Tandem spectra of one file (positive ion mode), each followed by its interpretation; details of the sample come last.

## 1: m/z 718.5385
strong (>30%): 577.519 [C37H69O4+] 578.522 [C33H73NO4P+]
medium (5-30%): 156.939 165.163 [C12H21+] 222.992 264.118 265.254 327.948 524.480 [C36H62NO+] 575.502 [C37H67O4+] 577.248 577.776 657.396 716.469
Call: [M+H]+ of PE 34:1, C39H76NO8P (rule-based lipid annotation). Only the total of carbons and double bonds is known. It comes off at 7.6 min.

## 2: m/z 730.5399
strong (>30%): 377.232 [C22H33O5+] 589.519 [C38H69O4+] 590.521 [C34H73NO4P+]
medium (5-30%): 86.099 234.946 238.233 327.229 378.238 487.989 564.506 [C32H71NO4P+] 589.623 591.520 592.530 [C37H70NO4+] 637.280
Call: Fragments are those of a phosphatidylethanolamine. Mass fits PE 35:2, C40H76NO8P, as [M+H]+. Sum composition; the individual chains are not resolved. It comes off at 8.1 min.

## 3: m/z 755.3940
strong (>30%): 212.104 229.155 [C11H21N2O3+] 244.130 440.252
medium (5-30%): 86.097 [C5H12N+] 184.108 [C8H14N3O2+] 245.128 [C14H17N2O2+] 316.148 343.197 413.204 441.255 527.244 527.276 528.240
Call: C33H55N8O12+; most likely C33H54N8O12 as [M+H]+. No structure assigned. It comes off at 3.5 min.

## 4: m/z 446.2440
strong (>30%): 129.104 147.111 244.165 [C11H22N3O3+]
medium (5-30%): 84.084 104.052 [C4H10NS+] 130.068 [C6H12NS+] 130.089 158.061 175.090 [C7H15N2OS+] 226.155 [C11H20N3O2+] 235.118 [C11H15N4O2+] 245.169 315.204 446.242
Call: C19H36N5O5S+; most likely C19H35N5O5S as [M+H]+. No structure assigned. Likely class: Polypeptides. It comes off at 0.5 min.
Structure candidates for C19H35N5O5S [M+H]+, most likely first: CSCCC(N)C(=O)NC(C)C(=O)N1CCCC1C(=O)NC(CCCCN)C(=O)O (in silico) (21%) | not listed (79%)

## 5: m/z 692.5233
strong (>30%): 239.238 [C16H31O+] 549.484 [C35H65O4+] 551.505 [C35H67O4+] 552.509
medium (5-30%): 81.071 137.131 [C10H17+] 181.085 [C10H13O3+] 240.242 282.284 354.912 433.128 441.304 519.253 553.509
Call: Level 3: PE 32:0 | C37H74NO8P | [M+H]+. It comes off at 8.5 min.

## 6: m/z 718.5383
strong (>30%): 577.522 [C37H69O4+]
medium (5-30%): 95.082 97.101 [C7H13+] 133.090 155.181 175.153 239.240 265.255 308.293 [C20H38NO+] 313.273 [C19H37O3+] 393.240 575.502 [C37H67O4+] 575.621 578.527
Call: Lipid: PE 34:1 (C39H76NO8P, [M+H]+). Only the total of carbons and double bonds is known. It comes off at 7.1 min.

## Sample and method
Species named by the depositors: Homo sapiens
Instrument: maXis
Preparation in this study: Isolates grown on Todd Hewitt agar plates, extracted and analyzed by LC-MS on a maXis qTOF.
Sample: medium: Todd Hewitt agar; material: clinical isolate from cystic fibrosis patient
Data set: CF Strains Todd Hewitt Agar
